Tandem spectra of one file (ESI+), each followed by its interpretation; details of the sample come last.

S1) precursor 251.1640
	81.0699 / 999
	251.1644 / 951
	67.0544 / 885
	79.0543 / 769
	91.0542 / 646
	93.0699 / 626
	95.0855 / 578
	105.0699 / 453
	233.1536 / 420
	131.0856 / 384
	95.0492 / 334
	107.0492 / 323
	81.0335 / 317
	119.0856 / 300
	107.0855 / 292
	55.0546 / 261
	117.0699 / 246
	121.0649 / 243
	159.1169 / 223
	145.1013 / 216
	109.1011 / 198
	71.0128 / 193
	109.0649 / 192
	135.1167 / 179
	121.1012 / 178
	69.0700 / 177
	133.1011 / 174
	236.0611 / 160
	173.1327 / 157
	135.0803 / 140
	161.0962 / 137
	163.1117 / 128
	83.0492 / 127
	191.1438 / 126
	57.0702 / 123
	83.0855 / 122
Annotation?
Composition C15H23O3+; not identified further. Confidence 1.00. Retention time: 2.8 min.
Fragment ions: 251.1644 C15H23O3+ precursor; 233.1536 C15H21O2+ (H2O lost); 191.1438 C13H19O+ (C2H4O2 lost); 173.1327 C13H17+ (C2H6O3 lost); 163.1117 C11H15O+ (C4H8O2 lost); 161.0962 C11H13O+ (C4H10O2 lost); 159.1169 C12H15+ (C3H8O3 lost); 145.1013 C11H13+ (C4H10O3 lost); 135.1167 C10H15+ (C5H8O3 lost); 135.0803 C9H11O+ (C6H12O2 lost); 133.1011 C10H13+ (C5H10O3 lost); 131.0856 C10H11+ (C5H12O3 lost); 121.1012 C9H13+ (C6H10O3 lost); 121.0649 C8H9O+ (C7H14O2 lost); 119.0856 C9H11+ (C6H12O3 lost); 117.0699 C9H9+ (C6H14O3 lost); 109.1011 C8H13+ (C7H10O3 lost); 109.0649 C7H9O+ (C8H14O2 lost); 107.0855 C8H11+ (C7H12O3 lost); 107.0492 C7H7O+ (C8H16O2 lost); 105.0699 C8H9+ (C7H14O3 lost); 95.0855 C7H11+ (C8H12O3 lost); 95.0492 C6H7O+ (C9H16O2 lost); 93.0699 C7H9+ (C8H14O3 lost); 91.0542 C7H7+ (C8H16O3 lost); 83.0855 C6H11+ (C9H12O3 lost); 83.0492 C5H7O+ (C10H16O2 lost); 81.0699 C6H9+ (C9H14O3 lost); 81.0335 C5H5O+ (C10H18O2 lost); 79.0543 C6H7+ (C9H16O3 lost); 71.0128 C3H3O2+ (C12H20O lost); 69.0700 C5H9+ (C10H14O3 lost); 67.0544 C5H7+ (C10H16O3 lost); 57.0702 C4H9+ (C11H14O3 lost); 55.0546 C4H7+ (C11H16O3 lost)

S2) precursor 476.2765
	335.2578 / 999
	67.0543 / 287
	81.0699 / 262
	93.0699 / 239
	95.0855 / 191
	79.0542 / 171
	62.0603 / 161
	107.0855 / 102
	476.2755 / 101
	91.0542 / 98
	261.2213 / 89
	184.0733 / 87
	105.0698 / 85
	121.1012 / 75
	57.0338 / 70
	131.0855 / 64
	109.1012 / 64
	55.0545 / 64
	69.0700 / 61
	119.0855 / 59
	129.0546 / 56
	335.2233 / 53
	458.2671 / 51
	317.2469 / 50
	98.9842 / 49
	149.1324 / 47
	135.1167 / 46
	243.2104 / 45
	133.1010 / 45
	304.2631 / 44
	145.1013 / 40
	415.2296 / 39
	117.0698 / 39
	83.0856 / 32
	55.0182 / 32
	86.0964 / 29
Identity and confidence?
Composition C23H43NO7P+; not identified further. Confidence 1.00. Retention time: 2.7 min.
Fragment ions: 476.2755 C23H43NO7P+ precursor; 458.2671 C23H41NO6P+ (H2O lost); 335.2578 C21H35O3+ (C2H8NO4P lost); 317.2469 C21H33O2+ (C2H10NO5P lost); 304.2631 C20H34NO+ (C3H9O6P lost); 261.2213 C18H29O+; 243.2104 C18H27+; 184.0733 C5H15NO4P+; 149.1324 C11H17+; 145.1013 C11H13+; 135.1167 C10H15+; 133.1010 C10H13+; 131.0855 C10H11+; 129.0546 C6H9O3+; 121.1012 C9H13+; 119.0855 C9H11+; 109.1012 C8H13+; 107.0855 C8H11+; 105.0698 C8H9+; 98.9842 H4O4P+; 95.0855 C7H11+; 93.0699 C7H9+; 91.0542 C7H7+; 81.0699 C6H9+; 79.0542 C6H7+; 69.0700 C5H9+; 67.0543 C5H7+; 62.0603 C2H8NO+; 57.0338 C3H5O+; 55.0545 C4H7+

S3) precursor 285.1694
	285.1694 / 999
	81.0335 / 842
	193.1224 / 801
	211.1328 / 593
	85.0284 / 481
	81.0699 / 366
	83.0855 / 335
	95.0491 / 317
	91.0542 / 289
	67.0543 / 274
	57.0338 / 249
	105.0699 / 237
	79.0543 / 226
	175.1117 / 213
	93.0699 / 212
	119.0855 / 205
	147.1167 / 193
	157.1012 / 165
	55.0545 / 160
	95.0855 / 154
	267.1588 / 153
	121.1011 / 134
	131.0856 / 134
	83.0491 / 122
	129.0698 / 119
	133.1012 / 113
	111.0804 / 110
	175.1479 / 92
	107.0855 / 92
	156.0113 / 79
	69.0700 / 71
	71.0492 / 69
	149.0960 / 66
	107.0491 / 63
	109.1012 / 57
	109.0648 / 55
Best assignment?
Composition C15H25O5+; not identified further. Confidence 1.00. Retention time: 2.8 min.
Fragment ions: 285.1694 C15H25O5+ precursor; 267.1588 C15H23O4+ (H2O lost); 211.1328 C12H19O3+ (C3H6O2 lost); 193.1224 C12H17O2+ (C3H8O3 lost); 175.1479 C13H19+ (C2H6O5 lost); 175.1117 C12H15O+ (C3H10O4 lost); 157.1012 C12H13+ (C3H12O5 lost); 149.0960 C10H13O+ (C5H12O4 lost); 147.1167 C11H15+ (C4H10O5 lost); 133.1012 C10H13+ (C5H12O5 lost); 131.0856 C10H11+ (C5H14O5 lost); 129.0698 C10H9+ (C5H16O5 lost); 121.1011 C9H13+ (C6H12O5 lost); 119.0855 C9H11+ (C6H14O5 lost); 111.0804 C7H11O+ (C8H14O4 lost); 109.1012 C8H13+ (C7H12O5 lost); 109.0648 C7H9O+ (C8H16O4 lost); 107.0855 C8H11+ (C7H14O5 lost); 107.0491 C7H7O+ (C8H18O4 lost); 105.0699 C8H9+ (C7H16O5 lost); 95.0855 C7H11+ (C8H14O5 lost); 95.0491 C6H7O+ (C9H18O4 lost); 93.0699 C7H9+ (C8H16O5 lost); 91.0542 C7H7+ (C8H18O5 lost); 85.0284 C4H5O2+; 83.0855 C6H11+; 83.0491 C5H7O+; 81.0699 C6H9+; 81.0335 C5H5O+; 79.0543 C6H7+; 71.0492 C4H7O+; 69.0700 C5H9+; 67.0543 C5H7+; 57.0338 C3H5O+; 55.0545 C4H7+

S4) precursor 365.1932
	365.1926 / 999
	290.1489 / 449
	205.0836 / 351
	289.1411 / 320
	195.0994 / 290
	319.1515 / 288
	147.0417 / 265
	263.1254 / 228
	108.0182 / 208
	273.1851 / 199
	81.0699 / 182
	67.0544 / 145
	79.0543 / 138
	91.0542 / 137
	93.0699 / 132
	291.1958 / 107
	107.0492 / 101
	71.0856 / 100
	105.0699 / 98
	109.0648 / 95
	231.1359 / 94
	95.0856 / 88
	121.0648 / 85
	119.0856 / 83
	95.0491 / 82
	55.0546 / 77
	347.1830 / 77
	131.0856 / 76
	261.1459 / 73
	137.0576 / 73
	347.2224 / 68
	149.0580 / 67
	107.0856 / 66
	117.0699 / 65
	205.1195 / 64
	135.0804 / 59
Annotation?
Likely formula C18H30O6 ([M+Na]+, ion C18H30NaO6+). Confidence 0.99. Retention time: 2.7 min.
Fragment ions: 365.1926 C18H30NaO6+ precursor; 347.1830 C18H28NaO5+ (H2O lost); 319.1515 C16H24NaO5+ (C2H6O lost); 291.1958 C18H27O3+ (H3NaO3 lost); 290.1489 C15H23NaO4+•; 289.1411 C15H22NaO4+ (C3H8O2 lost); 273.1851 C18H25O2+ (H5NaO4 lost); 263.1254 C13H20NaO4+ (C5H10O2 lost); 261.1459 C14H22NaO3+ (C4H8O3 lost); 231.1359 C13H20NaO2+ (C5H10O4 lost); 205.1195 C11H18NaO2+ (C7H12O4 lost); 205.0836 C10H14NaO3+ (C8H16O3 lost); 195.0994 C9H16NaO3+ (C9H14O3 lost); 149.0580 C7H10NaO2+; 147.0417 C7H8NaO2+; 137.0576 C6H10NaO2+; 135.0804 C9H11O+; 131.0856 C10H11+; 121.0648 C8H9O+; 119.0856 C9H11+; 117.0699 C9H9+; 109.0648 C7H9O+; 107.0856 C8H11+; 107.0492 C7H7O+; 105.0699 C8H9+; 95.0856 C7H11+; 95.0491 C6H7O+; 93.0699 C7H9+; 91.0542 C7H7+; 81.0699 C6H9+; 79.0543 C6H7+; 71.0856 C5H11+; 67.0544 C5H7+; 55.0546 C4H7+

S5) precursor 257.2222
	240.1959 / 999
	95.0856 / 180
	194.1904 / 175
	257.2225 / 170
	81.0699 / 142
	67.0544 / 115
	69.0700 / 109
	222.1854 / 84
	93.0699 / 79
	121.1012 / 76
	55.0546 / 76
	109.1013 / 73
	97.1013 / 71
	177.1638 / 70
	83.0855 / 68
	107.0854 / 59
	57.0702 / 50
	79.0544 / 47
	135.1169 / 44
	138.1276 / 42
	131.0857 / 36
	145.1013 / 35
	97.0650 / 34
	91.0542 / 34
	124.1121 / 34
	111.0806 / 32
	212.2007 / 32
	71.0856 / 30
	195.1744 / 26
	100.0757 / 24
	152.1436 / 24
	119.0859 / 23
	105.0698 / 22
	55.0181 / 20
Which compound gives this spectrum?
Likely formula C14H28N2O2 ([M+H]+, ion C14H29N2O2+). Confidence 0.77. Retention time: 2.6 min.
Fragment ions: 257.2225 C14H29N2O2+ precursor; 240.1959 C14H26NO2+ (NH3 lost); 222.1854 C14H24NO+ (H2O + NH3 lost); 194.1904 C13H24N+ (CH5NO2 lost); 177.1638 C13H21+ (CH8N2O2 lost); 138.1276 C9H16N+ (C5H13NO2 lost); 135.1169 C10H15+ (C4H14N2O2 lost); 121.1012 C9H13+ (C5H16N2O2 lost); 109.1013 C8H13+ (C6H16N2O2 lost); 107.0854 C8H11+ (C6H18N2O2 lost); 97.1013 C7H13+ (C7H16N2O2 lost); 95.0856 C7H11+ (C7H18N2O2 lost); 93.0699 C7H9+ (C7H20N2O2 lost); 83.0855 C6H11+ (C8H18N2O2 lost); 81.0699 C6H9+ (C8H20N2O2 lost); 79.0544 C6H7+ (C8H22N2O2 lost); 69.0700 C5H9+ (C9H20N2O2 lost); 67.0544 C5H7+ (C9H22N2O2 lost); 57.0702 C4H9+; 55.0546 C4H7+
Chance of each structure: tetradecanediamide, NC(=O)CCCCCCCCCCCCC(N)=O as [M+H]+, p=0.44; 13-cyanotridecanoic acid, N#CCCCCCCCCCCCCC(=O)O as [M+NH4]+, p=0.07; none of these, p=0.49

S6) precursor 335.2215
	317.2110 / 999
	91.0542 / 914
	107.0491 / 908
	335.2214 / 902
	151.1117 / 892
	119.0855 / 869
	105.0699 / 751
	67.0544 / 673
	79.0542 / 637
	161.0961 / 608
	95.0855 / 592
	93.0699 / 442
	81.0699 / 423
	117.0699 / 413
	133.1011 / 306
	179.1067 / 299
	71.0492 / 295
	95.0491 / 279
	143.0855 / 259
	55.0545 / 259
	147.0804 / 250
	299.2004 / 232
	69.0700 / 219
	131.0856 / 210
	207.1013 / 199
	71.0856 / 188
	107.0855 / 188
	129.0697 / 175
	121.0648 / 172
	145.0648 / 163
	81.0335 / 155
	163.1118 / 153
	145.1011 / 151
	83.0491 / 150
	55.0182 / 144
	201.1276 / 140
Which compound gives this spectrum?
Level 3: related to the [M+H-H2O]+ ion of Prostaglandin A1, CCCCCC(O)C=CC1C=CC(=O)C1CCCCCCC(=O)O, with +O (+15.9949 Da). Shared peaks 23, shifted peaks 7. That gives C20H31O4+. The formula is firmer than the structure. Retention time: 2.7 min.
Fragment ions: 335.2214 C20H31O4+ precursor; 317.2110 C20H29O3+ (H2O lost); 299.2004 C20H27O2+ (2 H2O lost); 201.1276 C14H17O+ (C6H14O3 lost); 163.1118 C11H15O+ (C9H16O3 lost); 161.0961 C11H13O+ (C9H18O3 lost); 147.0804 C10H11O+ (C10H20O3 lost); 145.1011 C11H13+ (C9H18O4 lost); 145.0648 C10H9O+ (C10H22O3 lost); 143.0855 C11H11+ (C9H20O4 lost); 133.1011 C10H13+; 131.0856 C10H11+; 129.0697 C10H9+; 121.0648 C8H9O+; 119.0855 C9H11+; 117.0699 C9H9+; 107.0855 C8H11+; 107.0491 C7H7O+; 105.0699 C8H9+; 95.0855 C7H11+; 95.0491 C6H7O+; 93.0699 C7H9+; 91.0542 C7H7+; 83.0491 C5H7O+; 81.0699 C6H9+; 79.0542 C6H7+; 71.0492 C4H7O+; 69.0700 C5H9+; 67.0544 C5H7+; 55.0545 C4H7+; 55.0182 C3H3O+

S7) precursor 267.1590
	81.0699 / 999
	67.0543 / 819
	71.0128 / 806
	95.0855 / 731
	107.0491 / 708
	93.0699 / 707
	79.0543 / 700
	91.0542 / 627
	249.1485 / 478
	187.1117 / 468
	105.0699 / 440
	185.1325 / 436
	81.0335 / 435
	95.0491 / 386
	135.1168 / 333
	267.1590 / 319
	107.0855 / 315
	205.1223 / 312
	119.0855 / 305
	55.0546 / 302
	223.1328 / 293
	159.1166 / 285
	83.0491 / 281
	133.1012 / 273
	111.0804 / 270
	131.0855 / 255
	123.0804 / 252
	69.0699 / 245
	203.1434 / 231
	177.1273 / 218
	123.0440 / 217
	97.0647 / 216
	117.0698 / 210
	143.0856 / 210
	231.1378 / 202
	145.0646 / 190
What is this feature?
Composition C15H23O4+; not identified further. Confidence 1.00. Retention time: 2.7 min.
Fragment ions: 267.1590 C15H23O4+ precursor; 249.1485 C15H21O3+ (H2O lost); 231.1378 C15H19O2+ (2 H2O lost); 223.1328 C13H19O3+ (C2H4O lost); 205.1223 C13H17O2+ (C2H6O2 lost); 203.1434 C14H19O+ (CH2O2 + H2O lost); 187.1117 C13H15O+ (C2H8O3 lost); 185.1325 C14H17+ (CH6O4 lost); 177.1273 C12H17O+ (C3H6O3 lost); 159.1166 C12H15+ (C3H8O4 lost); 145.0646 C10H9O+ (C5H14O3 lost); 143.0856 C11H11+ (C4H12O4 lost); 135.1168 C10H15+ (C5H8O4 lost); 133.1012 C10H13+ (C5H10O4 lost); 131.0855 C10H11+ (C5H12O4 lost); 123.0804 C8H11O+ (C7H12O3 lost); 123.0440 C7H7O2+ (C8H16O2 lost); 119.0855 C9H11+ (C6H12O4 lost); 117.0698 C9H9+ (C6H14O4 lost); 111.0804 C7H11O+ (C8H12O3 lost); 107.0855 C8H11+ (C7H12O4 lost); 107.0491 C7H7O+ (C8H16O3 lost); 105.0699 C8H9+ (C7H14O4 lost); 97.0647 C6H9O+ (C9H14O3 lost); 95.0855 C7H11+ (C8H12O4 lost); 95.0491 C6H7O+ (C9H16O3 lost); 93.0699 C7H9+ (C8H14O4 lost); 91.0542 C7H7+ (C8H16O4 lost); 83.0491 C5H7O+ (C10H16O3 lost); 81.0699 C6H9+ (C9H14O4 lost); 81.0335 C5H5O+ (C10H18O3 lost); 79.0543 C6H7+ (C9H16O4 lost); 71.0128 C3H3O2+ (C12H20O2 lost); 69.0699 C5H9+ (C10H14O4 lost); 67.0543 C5H7+; 55.0546 C4H7+

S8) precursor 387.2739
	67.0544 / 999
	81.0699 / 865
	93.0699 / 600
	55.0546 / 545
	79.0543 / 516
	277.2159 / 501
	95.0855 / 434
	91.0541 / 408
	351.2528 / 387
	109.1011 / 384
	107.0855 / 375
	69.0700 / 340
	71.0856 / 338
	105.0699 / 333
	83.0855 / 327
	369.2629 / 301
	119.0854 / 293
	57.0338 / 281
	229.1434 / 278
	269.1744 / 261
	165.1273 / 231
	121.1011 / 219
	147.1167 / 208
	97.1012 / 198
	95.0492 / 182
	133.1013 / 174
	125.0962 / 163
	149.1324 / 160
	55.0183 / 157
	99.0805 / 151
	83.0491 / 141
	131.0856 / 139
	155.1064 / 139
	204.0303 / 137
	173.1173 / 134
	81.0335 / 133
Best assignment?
Likely formula C21H38O6 ([M+H]+, ion C21H39O6+). Confidence 0.89. Retention time: 2.8 min.
Fragment ions: 369.2629 C21H37O5+ (H2O lost); 351.2528 C21H35O4+ (2 H2O lost); 277.2159 C18H29O2+ (C3H10O4 lost); 269.1744 C15H25O4+ (C6H14O2 lost); 229.1434 C12H21O4+ (C9H18O2 lost); 173.1173 C9H17O3+; 165.1273 C11H17O+; 155.1064 C9H15O2+; 149.1324 C11H17+; 147.1167 C11H15+; 133.1013 C10H13+; 131.0856 C10H11+; 125.0962 C8H13O+; 121.1011 C9H13+; 119.0854 C9H11+; 109.1011 C8H13+; 107.0855 C8H11+; 105.0699 C8H9+; 99.0805 C6H11O+; 97.1012 C7H13+; 95.0855 C7H11+; 95.0492 C6H7O+; 93.0699 C7H9+; 91.0541 C7H7+; 83.0855 C6H11+; 83.0491 C5H7O+; 81.0699 C6H9+; 81.0335 C5H5O+; 79.0543 C6H7+; 71.0856 C5H11+; 69.0700 C5H9+; 67.0544 C5H7+; 57.0338 C3H5O+; 55.0546 C4H7+; 55.0183 C3H3O+

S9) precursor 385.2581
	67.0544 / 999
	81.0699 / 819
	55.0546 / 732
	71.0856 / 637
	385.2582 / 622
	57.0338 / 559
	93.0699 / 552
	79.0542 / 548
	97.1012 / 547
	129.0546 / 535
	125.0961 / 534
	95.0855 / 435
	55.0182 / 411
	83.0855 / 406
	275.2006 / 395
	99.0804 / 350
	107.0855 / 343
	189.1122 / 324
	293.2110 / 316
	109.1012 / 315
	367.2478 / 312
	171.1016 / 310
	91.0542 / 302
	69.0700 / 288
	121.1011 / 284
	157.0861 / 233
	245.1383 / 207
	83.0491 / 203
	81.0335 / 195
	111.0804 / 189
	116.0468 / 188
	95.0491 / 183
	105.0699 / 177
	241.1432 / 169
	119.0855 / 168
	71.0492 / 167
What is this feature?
Composition C21H37O6+; not identified further. Confidence 1.00. Retention time: 2.8 min.
Fragment ions: 385.2582 C21H37O6+ precursor; 367.2478 C21H35O5+ (H2O lost); 293.2110 C18H29O3+ (C3H8O3 lost); 275.2006 C18H27O2+ (C3H10O4 lost); 245.1383 C12H21O5+ (C9H16O lost); 241.1432 C13H21O4+ (C8H16O2 lost); 189.1122 C9H17O4+ (C12H20O2 lost); 171.1016 C9H15O3+; 157.0861 C8H13O3+; 129.0546 C6H9O3+; 125.0961 C8H13O+; 121.1011 C9H13+; 119.0855 C9H11+; 111.0804 C7H11O+; 109.1012 C8H13+; 107.0855 C8H11+; 105.0699 C8H9+; 99.0804 C6H11O+; 97.1012 C7H13+; 95.0855 C7H11+; 95.0491 C6H7O+; 93.0699 C7H9+; 91.0542 C7H7+; 83.0855 C6H11+; 83.0491 C5H7O+; 81.0699 C6H9+; 81.0335 C5H5O+; 79.0542 C6H7+; 71.0856 C5H11+; 71.0492 C4H7O+; 69.0700 C5H9+; 67.0544 C5H7+; 57.0338 C3H5O+; 55.0546 C4H7+; 55.0182 C3H3O+

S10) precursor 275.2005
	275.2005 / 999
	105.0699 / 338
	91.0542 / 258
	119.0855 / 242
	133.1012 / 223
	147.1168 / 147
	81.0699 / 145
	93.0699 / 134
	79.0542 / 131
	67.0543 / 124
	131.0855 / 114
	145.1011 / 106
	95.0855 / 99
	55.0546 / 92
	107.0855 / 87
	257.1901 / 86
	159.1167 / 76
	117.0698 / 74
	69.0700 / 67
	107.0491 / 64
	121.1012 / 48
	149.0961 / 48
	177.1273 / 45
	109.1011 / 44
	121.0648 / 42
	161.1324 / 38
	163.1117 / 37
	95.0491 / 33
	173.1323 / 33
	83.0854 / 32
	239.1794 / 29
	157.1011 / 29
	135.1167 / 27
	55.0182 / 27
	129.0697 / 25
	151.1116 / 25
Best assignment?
Composition C18H27O2+; not identified further. Confidence 1.00. Retention time: 2.8 min.
Fragment ions: 275.2005 C18H27O2+ precursor; 257.1901 C18H25O+ (H2O lost); 239.1794 C18H23+ (2 H2O lost); 177.1273 C12H17O+ (C6H10O lost); 173.1323 C13H17+ (C5H10O2 lost); 163.1117 C11H15O+ (C7H12O lost); 161.1324 C12H17+ (C6H10O2 lost); 159.1167 C12H15+ (C6H12O2 lost); 157.1011 C12H13+ (C6H14O2 lost); 151.1116 C10H15O+ (C8H12O lost); 149.0961 C10H13O+ (C8H14O lost); 147.1168 C11H15+ (C7H12O2 lost); 145.1011 C11H13+ (C7H14O2 lost); 135.1167 C10H15+ (C8H12O2 lost); 133.1012 C10H13+ (C8H14O2 lost); 131.0855 C10H11+ (C8H16O2 lost); 129.0697 C10H9+ (C8H18O2 lost); 121.1012 C9H13+ (C9H14O2 lost); 121.0648 C8H9O+ (C10H18O lost); 119.0855 C9H11+ (C9H16O2 lost); 117.0698 C9H9+ (C9H18O2 lost); 109.1011 C8H13+ (C10H14O2 lost); 107.0855 C8H11+ (C10H16O2 lost); 107.0491 C7H7O+ (C11H20O lost); 105.0699 C8H9+ (C10H18O2 lost); 95.0855 C7H11+ (C11H16O2 lost); 95.0491 C6H7O+ (C12H20O lost); 93.0699 C7H9+ (C11H18O2 lost); 91.0542 C7H7+ (C11H20O2 lost); 83.0854 C6H11+ (C12H16O2 lost); 81.0699 C6H9+ (C12H18O2 lost); 79.0542 C6H7+ (C12H20O2 lost); 69.0700 C5H9+; 67.0543 C5H7+; 55.0546 C4H7+; 55.0182 C3H3O+

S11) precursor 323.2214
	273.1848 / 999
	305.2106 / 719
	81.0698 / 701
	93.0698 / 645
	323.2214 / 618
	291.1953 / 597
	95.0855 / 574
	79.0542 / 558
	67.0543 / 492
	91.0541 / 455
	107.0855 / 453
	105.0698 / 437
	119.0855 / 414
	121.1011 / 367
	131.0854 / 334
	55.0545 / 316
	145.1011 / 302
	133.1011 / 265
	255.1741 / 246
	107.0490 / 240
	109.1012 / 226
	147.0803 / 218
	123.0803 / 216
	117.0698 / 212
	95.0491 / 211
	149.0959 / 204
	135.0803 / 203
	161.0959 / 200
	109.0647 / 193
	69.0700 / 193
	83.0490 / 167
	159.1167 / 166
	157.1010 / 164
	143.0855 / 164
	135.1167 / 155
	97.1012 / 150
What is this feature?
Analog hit: FA 18:3;O2 | [M+H-H2O]+ | delta +30.0106 | +CH2O. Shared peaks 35, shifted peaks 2. Ion formula C19H31O4+. The link is tentative. Retention time: 2.7 min.
Fragment ions: 323.2214 C19H31O4+ precursor; 305.2106 C19H29O3+ (H2O lost); 161.0959 C11H13O+ (C8H18O3 lost); 159.1167 C12H15+ (C7H16O4 lost); 157.1010 C12H13+ (C7H18O4 lost); 149.0959 C10H13O+ (C9H18O3 lost); 147.0803 C10H11O+ (C9H20O3 lost); 145.1011 C11H13+ (C8H18O4 lost); 135.1167 C10H15+ (C9H16O4 lost); 135.0803 C9H11O+ (C10H20O3 lost); 133.1011 C10H13+ (C9H18O4 lost); 131.0854 C10H11+ (C9H20O4 lost); 123.0803 C8H11O+; 121.1011 C9H13+; 119.0855 C9H11+; 117.0698 C9H9+; 109.1012 C8H13+; 109.0647 C7H9O+; 107.0855 C8H11+; 107.0490 C7H7O+; 105.0698 C8H9+; 97.1012 C7H13+; 95.0855 C7H11+; 95.0491 C6H7O+; 93.0698 C7H9+; 91.0541 C7H7+; 83.0490 C5H7O+; 81.0698 C6H9+; 79.0542 C6H7+; 69.0700 C5H9+; 67.0543 C5H7+; 55.0545 C4H7+

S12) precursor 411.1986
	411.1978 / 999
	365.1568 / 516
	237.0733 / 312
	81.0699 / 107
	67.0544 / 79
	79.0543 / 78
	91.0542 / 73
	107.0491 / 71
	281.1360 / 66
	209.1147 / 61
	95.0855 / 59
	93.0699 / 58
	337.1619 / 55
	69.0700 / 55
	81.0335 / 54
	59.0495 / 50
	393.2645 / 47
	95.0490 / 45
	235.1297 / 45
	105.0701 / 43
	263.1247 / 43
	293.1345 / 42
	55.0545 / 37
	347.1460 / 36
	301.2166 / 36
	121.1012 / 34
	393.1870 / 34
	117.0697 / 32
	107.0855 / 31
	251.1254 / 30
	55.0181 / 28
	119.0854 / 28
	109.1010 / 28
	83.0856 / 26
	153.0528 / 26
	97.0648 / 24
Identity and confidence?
Likely formula C19H32O8 ([M+Na]+, ion C19H32NaO8+). Confidence 0.97. Retention time: 2.7 min.
Fragment ions: 411.1978 C19H32NaO8+ precursor; 393.1870 C19H30NaO7+ (H2O lost); 365.1568 C17H26NaO7+ (C2H6O lost); 337.1619 C16H26NaO6+ (C3H6O2 lost); 281.1360 C13H22NaO5+ (C6H10O3 lost); 263.1247 C13H20NaO4+ (C6H12O4 lost); 251.1254 C12H20NaO4+ (C7H12O4 lost); 237.0733 C10H14NaO5+ (C9H18O3 lost); 235.1297 C12H20NaO3+ (C7H12O5 lost); 209.1147 C10H18NaO3+; 153.0528 C6H10NaO3+; 121.1012 C9H13+; 119.0854 C9H11+; 117.0697 C9H9+; 109.1010 C8H13+; 107.0855 C8H11+; 107.0491 C7H7O+; 105.0701 C8H9+; 97.0648 C6H9O+; 95.0855 C7H11+; 95.0490 C6H7O+; 93.0699 C7H9+; 91.0542 C7H7+; 83.0856 C6H11+; 81.0699 C6H9+; 81.0335 C5H5O+; 79.0543 C6H7+; 69.0700 C5H9+; 67.0544 C5H7+; 59.0495 C3H7O+; 55.0545 C4H7+; 55.0181 C3H3O+

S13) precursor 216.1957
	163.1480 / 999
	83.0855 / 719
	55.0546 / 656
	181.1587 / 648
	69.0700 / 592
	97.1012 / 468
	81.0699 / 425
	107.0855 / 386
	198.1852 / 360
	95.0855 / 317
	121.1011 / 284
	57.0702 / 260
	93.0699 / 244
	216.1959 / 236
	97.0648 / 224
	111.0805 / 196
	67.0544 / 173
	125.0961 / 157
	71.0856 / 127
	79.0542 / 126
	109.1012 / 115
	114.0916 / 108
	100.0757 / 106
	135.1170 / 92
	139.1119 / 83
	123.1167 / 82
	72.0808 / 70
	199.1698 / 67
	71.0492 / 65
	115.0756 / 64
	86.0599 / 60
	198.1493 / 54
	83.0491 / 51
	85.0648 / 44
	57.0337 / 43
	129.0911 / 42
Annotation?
Composition C12H26NO2+; not identified further. Confidence 1.00. Retention time: 2.6 min.
Fragment ions: 216.1959 C12H26NO2+ precursor; 199.1698 C12H23O2+ (NH3 lost); 198.1852 C12H24NO+ (H2O lost); 181.1587 C12H21O+ (H2O + NH3 lost); 163.1480 C12H19+ (2 H2O + NH3 lost); 139.1119 C9H15O+ (C3H11NO lost); 135.1170 C10H15+ (C2H11NO2 lost); 129.0911 C7H13O2+ (C5H13N lost); 123.1167 C9H15+ (C3H11NO2 lost); 121.1011 C9H13+ (C3H13NO2 lost); 115.0756 C6H11O2+ (C6H15N lost); 114.0916 C6H12NO+ (C6H14O lost); 111.0805 C7H11O+ (C5H15NO lost); 109.1012 C8H13+ (C4H13NO2 lost); 107.0855 C8H11+ (C4H15NO2 lost); 100.0757 C5H10NO+ (C7H16O lost); 97.1012 C7H13+ (C5H13NO2 lost); 97.0648 C6H9O+ (C6H17NO lost); 95.0855 C7H11+ (C5H15NO2 lost); 93.0699 C7H9+ (C5H17NO2 lost); 86.0599 C4H8NO+ (C8H18O lost); 85.0648 C5H9O+ (C7H17NO lost); 83.0855 C6H11+ (C6H15NO2 lost); 83.0491 C5H7O+ (C7H19NO lost); 81.0699 C6H9+ (C6H17NO2 lost); 79.0542 C6H7+ (C6H19NO2 lost); 72.0808 C4H10N+ (C8H16O2 lost); 71.0856 C5H11+ (C7H15NO2 lost); 71.0492 C4H7O+ (C8H19NO lost); 69.0700 C5H9+ (C7H17NO2 lost); 67.0544 C5H7+ (C7H19NO2 lost); 57.0702 C4H9+ (C8H17NO2 lost); 57.0337 C3H5O+ (C9H21NO lost); 55.0546 C4H7+ (C8H19NO2 lost)

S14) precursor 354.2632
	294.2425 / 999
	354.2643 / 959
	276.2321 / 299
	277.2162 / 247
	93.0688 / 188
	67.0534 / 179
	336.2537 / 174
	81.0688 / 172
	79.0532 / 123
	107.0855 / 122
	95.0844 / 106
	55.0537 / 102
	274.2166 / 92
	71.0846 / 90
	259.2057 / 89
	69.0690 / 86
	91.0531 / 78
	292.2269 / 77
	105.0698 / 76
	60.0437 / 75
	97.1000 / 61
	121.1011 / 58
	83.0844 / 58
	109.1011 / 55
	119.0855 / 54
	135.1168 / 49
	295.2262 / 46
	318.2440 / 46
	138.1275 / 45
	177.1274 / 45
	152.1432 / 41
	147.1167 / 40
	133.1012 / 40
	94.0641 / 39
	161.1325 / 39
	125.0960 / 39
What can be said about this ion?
Composition C20H36NO4+; not identified further. Confidence 1.00. Retention time: 2.8 min.
Fragment ions: 354.2643 C20H36NO4+ precursor; 336.2537 C20H34NO3+ (H2O lost); 295.2262 C18H31O3+ (C2H5NO lost); 294.2425 C18H32NO2+ (C2H4O2 lost); 292.2269 C18H30NO2+ (C2H6O2 lost); 277.2162 C18H29O2+ (C2H7NO2 lost); 276.2321 C18H30NO+ (C2H6O3 lost); 274.2166 C18H28NO+ (C2H8O3 lost); 259.2057 C18H27O+ (C2H9NO3 lost); 177.1274 C12H17O+ (C8H19NO3 lost); 152.1432 C10H18N+; 147.1167 C11H15+; 138.1275 C9H16N+; 135.1168 C10H15+; 121.1011 C9H13+; 119.0855 C9H11+; 109.1011 C8H13+; 107.0855 C8H11+; 105.0698 C8H9+; 71.0846 C5H11+; 69.0690 C5H9+; 67.0534 C5H7+; 60.0437 C2H6NO+; 55.0537 C4H7+

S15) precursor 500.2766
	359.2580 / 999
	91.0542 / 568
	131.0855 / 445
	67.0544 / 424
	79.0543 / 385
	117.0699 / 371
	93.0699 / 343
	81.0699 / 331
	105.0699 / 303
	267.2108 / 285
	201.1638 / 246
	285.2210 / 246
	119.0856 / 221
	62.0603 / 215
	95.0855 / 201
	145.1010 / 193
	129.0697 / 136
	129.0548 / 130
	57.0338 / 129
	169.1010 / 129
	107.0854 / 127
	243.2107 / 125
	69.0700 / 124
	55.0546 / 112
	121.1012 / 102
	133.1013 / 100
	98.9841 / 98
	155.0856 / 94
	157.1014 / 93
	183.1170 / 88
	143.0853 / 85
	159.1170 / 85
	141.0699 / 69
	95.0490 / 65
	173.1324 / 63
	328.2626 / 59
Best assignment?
Fragments are those of a lysophosphatidylethanolamine. Mass fits LPE 20:5, C25H42NO7P, as [M+H]+. The chain is known only by its carbons and double bonds. Retention time: 2.7 min.
Fragment ions: 359.2580 C23H35O3+ (C2H8NO4P lost); 328.2626 C22H34NO+ (C3H9O6P lost); 285.2210 C20H29O+; 267.2108 C20H27+; 243.2107 C18H27+; 201.1638 C15H21+; 183.1170 C14H15+; 173.1324 C13H17+; 169.1010 C13H13+; 159.1170 C12H15+; 157.1014 C12H13+; 155.0856 C12H11+; 145.1010 C11H13+; 143.0853 C11H11+; 141.0699 C11H9+; 133.1013 C10H13+; 131.0855 C10H11+; 129.0697 C10H9+; 129.0548 C6H9O3+; 121.1012 C9H13+; 119.0856 C9H11+; 117.0699 C9H9+; 107.0854 C8H11+; 105.0699 C8H9+; 98.9841 H4O4P+; 95.0855 C7H11+; 95.0490 C6H7O+; 93.0699 C7H9+; 91.0542 C7H7+; 81.0699 C6H9+; 79.0543 C6H7+; 69.0700 C5H9+; 67.0544 C5H7+; 62.0603 C2H8NO+; 57.0338 C3H5O+; 55.0546 C4H7+

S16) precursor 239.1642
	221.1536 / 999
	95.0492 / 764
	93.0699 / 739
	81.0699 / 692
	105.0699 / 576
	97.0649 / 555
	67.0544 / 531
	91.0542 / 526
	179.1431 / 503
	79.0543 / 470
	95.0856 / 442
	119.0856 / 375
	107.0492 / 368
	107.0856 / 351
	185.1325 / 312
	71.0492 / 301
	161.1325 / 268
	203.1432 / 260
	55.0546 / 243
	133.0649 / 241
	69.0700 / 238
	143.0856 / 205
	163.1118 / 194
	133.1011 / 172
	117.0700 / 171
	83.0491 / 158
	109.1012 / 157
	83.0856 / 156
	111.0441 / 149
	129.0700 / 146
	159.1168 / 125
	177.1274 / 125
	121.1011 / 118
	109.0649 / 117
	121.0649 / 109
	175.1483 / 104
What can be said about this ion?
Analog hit: FA 18:2;O3 | [M+H-2H2O]+ | delta -54.0470 | -C4H6. 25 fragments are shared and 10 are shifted. That gives C14H23O3+. The link is tentative. Retention time: 2.7 min.
Fragment ions: 221.1536 C14H21O2+ (H2O lost); 203.1432 C14H19O+ (2 H2O lost); 185.1325 C14H17+ (3 H2O lost); 175.1483 C13H19+ (CH2O2 + H2O lost); 163.1118 C11H15O+ (C3H8O2 lost); 161.1325 C12H17+ (C2H6O3 lost); 159.1168 C12H15+ (C2H8O3 lost); 133.1011 C10H13+ (C4H10O3 lost); 129.0700 C10H9+ (C4H14O3 lost); 121.1011 C9H13+ (C5H10O3 lost); 121.0649 C8H9O+ (C6H14O2 lost); 119.0856 C9H11+ (C5H12O3 lost); 117.0700 C9H9+ (C5H14O3 lost); 109.1012 C8H13+ (C6H10O3 lost); 109.0649 C7H9O+ (C7H14O2 lost); 107.0856 C8H11+ (C6H12O3 lost); 107.0492 C7H7O+ (C7H16O2 lost); 105.0699 C8H9+ (C6H14O3 lost); 97.0649 C6H9O+ (C8H14O2 lost); 95.0856 C7H11+ (C7H12O3 lost); 95.0492 C6H7O+ (C8H16O2 lost); 93.0699 C7H9+ (C7H14O3 lost); 91.0542 C7H7+ (C7H16O3 lost); 83.0856 C6H11+ (C8H12O3 lost); 83.0491 C5H7O+ (C9H16O2 lost); 81.0699 C6H9+ (C8H14O3 lost); 79.0543 C6H7+ (C8H16O3 lost); 71.0492 C4H7O+ (C10H16O2 lost); 69.0700 C5H9+ (C9H14O3 lost); 67.0544 C5H7+ (C9H16O3 lost); 55.0546 C4H7+ (C10H16O3 lost)

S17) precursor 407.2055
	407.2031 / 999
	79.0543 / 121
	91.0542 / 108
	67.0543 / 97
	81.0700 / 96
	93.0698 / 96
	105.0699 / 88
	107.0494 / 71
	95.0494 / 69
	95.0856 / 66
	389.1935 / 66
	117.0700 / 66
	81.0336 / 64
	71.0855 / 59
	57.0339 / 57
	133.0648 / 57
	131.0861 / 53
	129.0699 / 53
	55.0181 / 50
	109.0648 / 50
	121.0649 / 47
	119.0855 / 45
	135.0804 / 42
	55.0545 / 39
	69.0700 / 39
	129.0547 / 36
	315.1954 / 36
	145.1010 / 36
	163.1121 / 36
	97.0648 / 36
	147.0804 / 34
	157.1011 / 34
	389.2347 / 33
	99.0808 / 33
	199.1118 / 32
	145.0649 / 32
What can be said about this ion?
Ion C20H32NaO7+; neutral C20H32O7, RDBE 5; structure open. Retention time: 2.6 min.
Fragment ions: 407.2031 C20H32NaO7+ precursor; 389.1935 C20H30NaO6+ (H2O lost); 315.1954 C20H27O3+ (H5NaO4 lost); 199.1118 C14H15O+; 163.1121 C11H15O+; 157.1011 C12H13+; 147.0804 C10H11O+; 145.1010 C11H13+; 145.0649 C10H9O+; 135.0804 C9H11O+; 133.0648 C9H9O+; 131.0861 C10H11+; 129.0699 C10H9+; 129.0547 C6H9O3+; 121.0649 C8H9O+; 119.0855 C9H11+; 117.0700 C9H9+; 109.0648 C7H9O+; 107.0494 C7H7O+; 105.0699 C8H9+; 99.0808 C6H11O+; 97.0648 C6H9O+; 95.0856 C7H11+; 95.0494 C6H7O+; 93.0698 C7H9+; 91.0542 C7H7+; 81.0700 C6H9+; 81.0336 C5H5O+; 79.0543 C6H7+; 71.0855 C5H11+; 69.0700 C5H9+; 67.0543 C5H7+; 57.0339 C3H5O+; 55.0545 C4H7+; 55.0181 C3H3O+

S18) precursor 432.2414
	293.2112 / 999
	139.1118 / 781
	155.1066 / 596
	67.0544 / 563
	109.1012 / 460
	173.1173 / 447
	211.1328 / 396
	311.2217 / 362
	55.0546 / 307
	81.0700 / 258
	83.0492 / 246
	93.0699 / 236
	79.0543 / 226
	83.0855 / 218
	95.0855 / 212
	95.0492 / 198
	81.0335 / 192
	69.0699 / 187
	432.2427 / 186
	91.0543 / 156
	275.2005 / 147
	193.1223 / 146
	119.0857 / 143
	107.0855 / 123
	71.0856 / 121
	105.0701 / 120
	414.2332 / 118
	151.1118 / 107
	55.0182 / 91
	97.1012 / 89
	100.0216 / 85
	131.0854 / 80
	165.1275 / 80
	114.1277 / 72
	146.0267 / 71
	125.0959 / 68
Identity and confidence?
Best formula C21H37NO6S as [M+H]+; not identified further. Retention time: 2.6 min.
Fragment ions: 432.2427 C21H38NO6S+ precursor; 311.2217 C18H31O4+ (C3H7NO2S lost); 293.2112 C18H29O3+ (C3H9NO3S lost); 275.2005 C18H27O2+ (C3H11NO4S lost); 211.1328 C12H19O3+; 193.1223 C12H17O2+; 173.1173 C9H17O3+; 165.1275 C11H17O+; 155.1066 C9H15O2+; 151.1118 C10H15O+; 146.0267 C5H8NO2S+; 139.1118 C9H15O+; 131.0854 C10H11+; 125.0959 C8H13O+; 119.0857 C9H11+; 114.1277 C7H16N+; 109.1012 C8H13+; 107.0855 C8H11+; 105.0701 C8H9+; 100.0216 C4H6NS+; 97.1012 C7H13+; 95.0855 C7H11+; 95.0492 C6H7O+; 93.0699 C7H9+; 91.0543 C7H7+; 83.0855 C6H11+; 83.0492 C5H7O+; 81.0700 C6H9+; 81.0335 C5H5O+; 79.0543 C6H7+; 71.0856 C5H11+; 69.0699 C5H9+; 67.0544 C5H7+; 55.0546 C4H7+; 55.0182 C3H3O+

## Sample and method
Organism or sample type: Mus musculus
MS platform: Q Exactive
Preparation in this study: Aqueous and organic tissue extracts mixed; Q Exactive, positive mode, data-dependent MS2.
Run details: material: oesophagus tissue; method: Q Exactive, positive mode, ddMS2; extract: aqueous and organic extracts mixed
Project: Mice GIMap Oesophagus Positive
